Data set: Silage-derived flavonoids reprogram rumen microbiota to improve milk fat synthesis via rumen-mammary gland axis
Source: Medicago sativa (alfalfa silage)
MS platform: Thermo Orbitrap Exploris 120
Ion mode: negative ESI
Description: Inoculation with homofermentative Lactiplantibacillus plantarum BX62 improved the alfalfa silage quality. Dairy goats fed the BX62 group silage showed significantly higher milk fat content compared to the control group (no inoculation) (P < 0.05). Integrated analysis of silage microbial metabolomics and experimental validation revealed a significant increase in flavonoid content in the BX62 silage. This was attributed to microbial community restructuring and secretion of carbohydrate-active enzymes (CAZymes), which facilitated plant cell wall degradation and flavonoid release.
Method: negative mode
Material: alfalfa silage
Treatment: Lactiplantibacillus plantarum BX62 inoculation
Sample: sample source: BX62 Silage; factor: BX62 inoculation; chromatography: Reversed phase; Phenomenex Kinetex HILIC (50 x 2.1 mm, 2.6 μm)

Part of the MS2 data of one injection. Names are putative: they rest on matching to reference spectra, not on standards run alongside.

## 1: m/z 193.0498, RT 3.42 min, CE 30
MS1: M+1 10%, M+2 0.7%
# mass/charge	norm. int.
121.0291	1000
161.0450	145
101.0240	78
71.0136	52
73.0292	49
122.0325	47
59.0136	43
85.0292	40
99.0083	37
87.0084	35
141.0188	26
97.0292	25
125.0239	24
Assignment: Ion formula C10H9O4-; adduct and structure open. May be an in-source fragment. Estimated probability 1.00.
Peaks:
59.0136 C2H3O2-
71.0136 C3H3O2-
73.0292 C3H5O2-
85.0292 C4H5O2-
101.0240 C4H5O3- loss of C6H4O
121.0291 C7H5O2- loss of C3H4O2

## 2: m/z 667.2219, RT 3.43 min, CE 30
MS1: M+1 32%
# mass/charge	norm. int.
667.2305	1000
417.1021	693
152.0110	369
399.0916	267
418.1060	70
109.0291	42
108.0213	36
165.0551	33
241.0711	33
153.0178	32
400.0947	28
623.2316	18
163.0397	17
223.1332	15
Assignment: Not annotated.

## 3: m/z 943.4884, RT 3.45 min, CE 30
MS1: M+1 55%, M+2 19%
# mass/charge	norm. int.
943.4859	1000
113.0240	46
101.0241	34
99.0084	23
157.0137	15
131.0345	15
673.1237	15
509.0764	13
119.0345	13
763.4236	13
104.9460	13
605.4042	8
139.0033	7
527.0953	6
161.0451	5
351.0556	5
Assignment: Ion C47H75O19-, likely [M-H]- of C47H76O19; structure open. Estimated probability 0.98.
Peaks:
99.0084 C4H3O3-
101.0241 C4H5O3-
113.0240 C5H5O3-
119.0345 C4H7O4-
131.0345 C5H7O4-
157.0137 C6H5O5-
161.0451 C6H9O5-
351.0556 C12H15O12-
509.0764 C18H21O17-
605.4042 C35H57O8-
763.4236 C41H63O13-
943.4859 precursor

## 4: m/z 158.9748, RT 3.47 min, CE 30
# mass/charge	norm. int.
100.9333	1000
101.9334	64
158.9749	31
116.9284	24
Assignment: Unknown.

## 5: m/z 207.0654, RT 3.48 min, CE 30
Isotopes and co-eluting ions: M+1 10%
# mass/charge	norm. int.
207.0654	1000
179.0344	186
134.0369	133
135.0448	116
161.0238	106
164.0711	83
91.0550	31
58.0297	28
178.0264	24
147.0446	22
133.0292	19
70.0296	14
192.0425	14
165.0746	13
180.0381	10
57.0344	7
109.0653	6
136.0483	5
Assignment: Tentative: Ethyl caffeate (C11H12O4, [M-H]-), CCOC(=O)C=Cc1ccc(O)c(O)c1, or a close isomer. (Cinnamic acids and derivatives).
Peaks:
133.0292 C8H5O2- loss of C3H6O2
134.0369 C8H6O2-•
135.0448 C8H7O2- loss of C3H4O2
161.0238 C9H5O3- loss of C2H6O
178.0264 C9H6O4-•
179.0344 C9H7O4- loss of C2H4
207.0654 precursor

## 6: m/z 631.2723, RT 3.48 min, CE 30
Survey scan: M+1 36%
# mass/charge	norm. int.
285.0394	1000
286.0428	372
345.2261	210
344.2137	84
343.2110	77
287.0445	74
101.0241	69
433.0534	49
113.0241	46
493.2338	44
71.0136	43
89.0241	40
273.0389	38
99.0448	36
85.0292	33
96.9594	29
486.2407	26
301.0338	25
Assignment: No annotation.

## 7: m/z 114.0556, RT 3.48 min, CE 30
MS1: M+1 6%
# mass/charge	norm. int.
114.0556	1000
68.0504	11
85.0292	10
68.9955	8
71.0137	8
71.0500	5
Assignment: Ion formula C5H8NO2-; adduct and structure open. Likely class: Carboxylic acids and derivatives. Estimated probability 1.00.
Peaks:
68.0504 C4H6N- loss of CH2O2
71.0137 C3H3O2- loss of C2H5N
71.0500 C4H7O- loss of HNCO
85.0292 C4H5O2- loss of CH3N
114.0556 precursor

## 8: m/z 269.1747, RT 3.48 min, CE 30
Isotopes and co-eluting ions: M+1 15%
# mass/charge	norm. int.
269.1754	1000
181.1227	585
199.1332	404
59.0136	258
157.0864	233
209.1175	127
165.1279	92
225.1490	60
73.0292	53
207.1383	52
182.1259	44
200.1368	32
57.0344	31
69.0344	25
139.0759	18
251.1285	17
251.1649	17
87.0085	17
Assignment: Ion C15H25O4-, likely [M-H]- of C15H26O4; structure open. Estimated probability 0.98.
Peaks:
57.0344 C3H5O-
59.0136 C2H3O2-
69.0344 C4H5O-
73.0292 C3H5O2-
157.0864 C8H13O3-
165.1279 C11H17O-
181.1227 C11H17O2- loss of C4H8O2
199.1332 C11H19O3- loss of C4H6O
207.1383 C13H19O2- loss of C2H6O2
209.1175 C12H17O3- loss of C3H8O
225.1490 C13H21O3- loss of C2H4O
269.1754 precursor

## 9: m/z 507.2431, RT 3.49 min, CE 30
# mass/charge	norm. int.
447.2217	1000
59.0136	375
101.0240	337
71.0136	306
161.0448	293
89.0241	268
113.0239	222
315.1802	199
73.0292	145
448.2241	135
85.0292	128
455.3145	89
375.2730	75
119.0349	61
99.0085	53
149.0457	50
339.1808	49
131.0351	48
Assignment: Ion C23H39O12-, likely [M+CH3COO]- of C21H36O10; structure open. Likely class: Prenol lipids. Estimated probability 0.94.
Peaks:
59.0136 C2H3O2-
71.0136 C3H3O2-
73.0292 C3H5O2-
85.0292 C4H5O2-
89.0241 C3H5O3-
99.0085 C4H3O3-
101.0240 C4H5O3-
113.0239 C5H5O3-
119.0349 C4H7O4-
131.0351 C5H7O4-
149.0457 C5H9O5-
161.0448 C6H9O5-
315.1802 C16H27O6-
339.1808 C18H27O6-
375.2730 C20H39O6-
447.2217 C21H35O10- loss of C2H4O2

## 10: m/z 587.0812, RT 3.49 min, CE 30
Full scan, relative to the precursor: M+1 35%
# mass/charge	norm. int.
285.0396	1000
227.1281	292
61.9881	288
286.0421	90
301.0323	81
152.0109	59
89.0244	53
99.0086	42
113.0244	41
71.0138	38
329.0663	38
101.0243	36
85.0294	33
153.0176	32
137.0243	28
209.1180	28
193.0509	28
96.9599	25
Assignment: Unknown.

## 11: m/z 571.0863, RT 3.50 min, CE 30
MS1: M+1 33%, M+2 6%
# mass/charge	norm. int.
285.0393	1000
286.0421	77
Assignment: Ion formula C30H19O12-; adduct and structure open. Estimated probability 0.97.
Peaks:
285.0393 C15H9O6-

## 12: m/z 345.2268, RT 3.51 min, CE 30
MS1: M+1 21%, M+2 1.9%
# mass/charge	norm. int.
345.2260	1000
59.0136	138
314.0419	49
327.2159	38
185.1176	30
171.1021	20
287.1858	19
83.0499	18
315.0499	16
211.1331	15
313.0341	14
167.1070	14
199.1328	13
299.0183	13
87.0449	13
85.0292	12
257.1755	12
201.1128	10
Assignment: Ion C18H33O6-, likely [M-H]- of C18H34O6; structure open. Estimated probability 0.99.
Peaks:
59.0136 C2H3O2-
83.0499 C5H7O-
85.0292 C4H5O2-
87.0449 C4H7O2-
167.1070 C10H15O2-
171.1021 C9H15O3-
185.1176 C10H17O3-
199.1328 C11H19O3-
201.1128 C10H17O4-
211.1331 C12H19O3-
257.1755 C14H25O4- loss of C4H8O2
287.1858 C15H27O5- loss of C3H6O
327.2159 C18H31O5- loss of H2O
345.2260 precursor

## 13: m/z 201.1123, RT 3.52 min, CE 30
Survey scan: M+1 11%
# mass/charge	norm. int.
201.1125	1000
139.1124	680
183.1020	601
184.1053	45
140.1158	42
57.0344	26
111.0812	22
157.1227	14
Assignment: Putatively Sebacic acid (C10H18O4, [M-H]-): O=C(O)CCCCCCCCC(=O)O. Compound class: Lipids and lipid-like molecules / Fatty Acyls.
Peaks:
57.0344 C3H5O-
111.0812 C7H11O- loss of C3H6O3
139.1124 C9H15O- loss of CH2O3
157.1227 C9H17O2- loss of CO2
183.1020 C10H15O3- loss of H2O
201.1125 precursor

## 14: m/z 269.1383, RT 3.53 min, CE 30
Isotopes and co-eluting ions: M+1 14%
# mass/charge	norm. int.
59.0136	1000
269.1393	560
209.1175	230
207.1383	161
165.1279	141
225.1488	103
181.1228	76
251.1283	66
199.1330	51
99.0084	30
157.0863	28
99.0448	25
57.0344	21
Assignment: Ion formula C14H21O5-; adduct and structure open. Estimated probability 1.00.
Peaks:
59.0136 C2H3O2-
165.1279 C11H17O-
181.1228 C11H17O2- loss of C3H4O3
199.1330 C11H19O3- loss of C3H2O2
207.1383 C13H19O2- loss of CH2O3
209.1175 C12H17O3- loss of C2H4O2
225.1488 C13H21O3- loss of CO2
251.1283 C14H19O4- loss of H2O
269.1393 precursor

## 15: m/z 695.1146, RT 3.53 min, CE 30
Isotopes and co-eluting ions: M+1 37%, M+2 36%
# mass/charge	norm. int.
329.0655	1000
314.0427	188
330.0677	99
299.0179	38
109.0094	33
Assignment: Ion formula C34H28ClO14-; adduct and structure open. Another ion of the same compound would help confirm this. Estimated probability 0.96.
Peaks:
314.0427 C16H10O7-•
329.0655 C17H13O7-

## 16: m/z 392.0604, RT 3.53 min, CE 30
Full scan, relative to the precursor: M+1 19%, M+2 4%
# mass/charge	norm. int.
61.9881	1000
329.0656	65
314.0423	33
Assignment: Level 4: C17H14NO10-.

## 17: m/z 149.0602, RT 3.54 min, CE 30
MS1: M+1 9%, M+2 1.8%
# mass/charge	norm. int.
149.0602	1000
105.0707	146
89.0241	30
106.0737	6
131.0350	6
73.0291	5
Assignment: Ion C9H9O2-, likely [M-H]- of C9H10O2; structure open. Estimated probability 1.00.
Peaks:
105.0707 C8H9- loss of CO2
149.0602 precursor
Structure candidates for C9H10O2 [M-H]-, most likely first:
Hydrocinnamic acid, O=C(O)CCc1ccccc1 22%
2,4-dimethylbenzoic acid, Cc1ccc(C(=O)O)c(C)c1 10%
3,4-Dimethylbenzoic acid, Cc1ccc(C(=O)O)cc1C 9%
2,3-dimethylbenzoic acid, Cc1cccc(C(=O)O)c1C 8%
3,5-dimethylbenzoic acid, Cc1cc(C)cc(C(=O)O)c1 6%
not listed 45%

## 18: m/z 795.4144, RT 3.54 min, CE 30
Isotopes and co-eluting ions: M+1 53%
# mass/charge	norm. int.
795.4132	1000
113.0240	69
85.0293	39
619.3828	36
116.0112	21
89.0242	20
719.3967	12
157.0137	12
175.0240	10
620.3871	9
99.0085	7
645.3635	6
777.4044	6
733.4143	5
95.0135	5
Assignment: Ion C41H63O15-, likely [M-H]- of C41H64O15; structure open. Estimated probability 0.99.
Peaks:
85.0293 C4H5O2-
89.0242 C3H5O3-
95.0135 C5H3O2-
99.0085 C4H3O3-
113.0240 C5H5O3-
157.0137 C6H5O5-
175.0240 C6H7O6-
619.3828 C35H55O9-
645.3635 C36H53O10-
719.3967 C39H59O12- loss of C2H4O3
733.4143 C40H61O12- loss of CH2O3
777.4044 C41H61O14- loss of H2O
795.4132 precursor

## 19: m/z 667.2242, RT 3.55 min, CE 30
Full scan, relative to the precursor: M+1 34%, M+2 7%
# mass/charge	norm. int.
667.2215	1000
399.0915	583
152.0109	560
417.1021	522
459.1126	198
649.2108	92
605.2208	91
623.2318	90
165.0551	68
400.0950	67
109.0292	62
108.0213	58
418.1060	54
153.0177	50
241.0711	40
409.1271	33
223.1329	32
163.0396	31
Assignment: No annotation.

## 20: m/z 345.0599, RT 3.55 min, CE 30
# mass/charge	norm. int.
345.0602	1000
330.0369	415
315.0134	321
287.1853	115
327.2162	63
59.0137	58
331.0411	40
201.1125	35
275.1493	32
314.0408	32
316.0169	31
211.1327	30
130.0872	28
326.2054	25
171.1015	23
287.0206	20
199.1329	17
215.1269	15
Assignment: Ion formula C17H13O8-; adduct and structure open. Estimated probability 0.93.
Peaks:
59.0137 C2H3O2-
330.0369 C16H10O8-•
345.0602 precursor

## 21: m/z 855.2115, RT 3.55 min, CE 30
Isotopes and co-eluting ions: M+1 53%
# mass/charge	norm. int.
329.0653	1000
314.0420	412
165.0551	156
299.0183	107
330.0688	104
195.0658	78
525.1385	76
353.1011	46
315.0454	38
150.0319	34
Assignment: Unknown.

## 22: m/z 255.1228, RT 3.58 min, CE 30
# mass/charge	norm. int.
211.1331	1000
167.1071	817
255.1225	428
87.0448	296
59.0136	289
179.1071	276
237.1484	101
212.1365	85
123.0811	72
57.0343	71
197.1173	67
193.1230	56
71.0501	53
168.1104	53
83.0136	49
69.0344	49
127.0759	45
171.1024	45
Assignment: Ion formula C13H19O5-; adduct and structure open. Estimated probability 1.00.
Peaks:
57.0343 C3H5O-
59.0136 C2H3O2-
69.0344 C4H5O-
71.0501 C4H7O-
83.0136 C4H3O2-
87.0448 C4H7O2-
123.0811 C8H11O-
127.0759 C7H11O2-
167.1071 C10H15O2- loss of C3H4O3
171.1024 C9H15O3- loss of C4H4O2
179.1071 C11H15O2- loss of C2H4O3
193.1230 C12H17O2- loss of CH2O3
197.1173 C11H17O3- loss of C2H2O2
211.1331 C12H19O3- loss of CO2
255.1225 precursor

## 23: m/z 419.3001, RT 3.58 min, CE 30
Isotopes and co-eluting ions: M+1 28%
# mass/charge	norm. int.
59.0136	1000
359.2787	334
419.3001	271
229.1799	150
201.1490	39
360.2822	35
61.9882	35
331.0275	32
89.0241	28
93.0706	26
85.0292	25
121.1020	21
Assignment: Formula only (level 4): ion C22H43O7-; adduct uncertain.
Peaks:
59.0136 C2H3O2-
229.1799 C13H25O3-
359.2787 C20H39O5- loss of C2H4O2
419.3001 precursor

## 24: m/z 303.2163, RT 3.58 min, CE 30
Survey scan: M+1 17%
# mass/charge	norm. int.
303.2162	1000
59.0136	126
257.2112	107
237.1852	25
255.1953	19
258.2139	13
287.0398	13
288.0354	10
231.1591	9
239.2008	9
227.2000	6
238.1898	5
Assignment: Ion formula C16H31O5-; adduct and structure open. Estimated probability 0.98.
Peaks:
59.0136 C2H3O2-
227.2000 C14H27O2- loss of C2H4O3
231.1591 C12H23O4- loss of C4H8O
237.1852 C15H25O2- loss of CH6O3
239.2008 C15H27O2- loss of CH2O2 + H2O
255.1953 C15H27O3- loss of CH4O2
257.2112 C15H29O3- loss of CH2O2
303.2162 precursor

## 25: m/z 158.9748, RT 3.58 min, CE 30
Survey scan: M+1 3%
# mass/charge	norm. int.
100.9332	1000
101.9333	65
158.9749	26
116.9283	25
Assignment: Unassigned.

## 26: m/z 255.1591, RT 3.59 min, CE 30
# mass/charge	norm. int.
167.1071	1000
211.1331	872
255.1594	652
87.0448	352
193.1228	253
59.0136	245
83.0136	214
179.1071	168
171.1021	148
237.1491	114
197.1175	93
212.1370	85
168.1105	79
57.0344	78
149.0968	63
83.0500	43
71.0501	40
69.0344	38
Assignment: Ion formula C14H23O4-; adduct and structure open. Estimated probability 1.00.
Peaks:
57.0344 C3H5O-
59.0136 C2H3O2-
71.0501 C4H7O-
83.0136 C4H3O2-
83.0500 C5H7O-
87.0448 C4H7O2-
149.0968 C10H13O-
167.1071 C10H15O2- loss of C4H8O2
171.1021 C9H15O3- loss of C5H8O
179.1071 C11H15O2- loss of C3H8O2
193.1228 C12H17O2- loss of C2H6O2
197.1175 C11H17O3- loss of C3H6O
211.1331 C12H19O3- loss of C2H4O
237.1491 C14H21O3- loss of H2O
255.1594 precursor

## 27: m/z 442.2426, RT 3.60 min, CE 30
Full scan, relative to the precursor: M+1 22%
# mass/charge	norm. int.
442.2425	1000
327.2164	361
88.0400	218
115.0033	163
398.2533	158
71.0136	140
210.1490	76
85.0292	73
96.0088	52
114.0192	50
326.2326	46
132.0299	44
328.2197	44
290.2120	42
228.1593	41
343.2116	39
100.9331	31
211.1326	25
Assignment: Ion C22H36NO8-, likely [M-H]- of C22H37NO8; structure open. Likely class: Carboxylic acids and derivatives. Estimated probability 0.99.
Peaks:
71.0136 C3H3O2-
85.0292 C4H5O2-
88.0400 C3H6NO2-
96.0088 C4H2NO2-
114.0192 C4H4NO3-
115.0033 C4H3O4-
132.0299 C4H6NO4-
210.1490 C12H20NO2-
211.1326 C12H19O3-
228.1593 C12H22NO3-
290.2120 C18H28NO2-
326.2326 C18H32NO4-
327.2164 C18H31O5-
343.2116 C18H31O6- loss of C4H5NO2
398.2533 C21H36NO6- loss of CO2
442.2425 precursor

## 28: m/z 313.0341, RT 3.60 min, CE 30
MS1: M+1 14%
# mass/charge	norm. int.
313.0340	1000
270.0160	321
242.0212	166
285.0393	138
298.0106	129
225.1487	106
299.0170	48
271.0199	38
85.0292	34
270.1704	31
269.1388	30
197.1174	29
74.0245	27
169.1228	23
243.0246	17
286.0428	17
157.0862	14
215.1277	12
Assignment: Ion C16H9O7-, likely [M-H]- of C16H10O7; structure open. Estimated probability 0.99.
Peaks:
285.0393 C15H9O6- loss of CO
313.0340 precursor

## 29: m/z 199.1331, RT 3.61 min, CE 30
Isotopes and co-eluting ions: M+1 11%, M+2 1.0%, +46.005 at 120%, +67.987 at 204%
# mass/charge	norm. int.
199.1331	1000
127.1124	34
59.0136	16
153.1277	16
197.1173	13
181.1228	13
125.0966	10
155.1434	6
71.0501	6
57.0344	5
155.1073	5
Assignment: Ion formula C11H19O3-; adduct and structure open. Estimated probability 1.00.
Peaks:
57.0344 C3H5O-
59.0136 C2H3O2-
71.0501 C4H7O-
125.0966 C8H13O- loss of C3H6O2
127.1124 C8H15O- loss of C3H4O2
153.1277 C10H17O- loss of CH2O2
155.1073 C9H15O2- loss of C2H4O
155.1434 C10H19O- loss of CO2
181.1228 C11H17O2- loss of H2O
199.1331 precursor
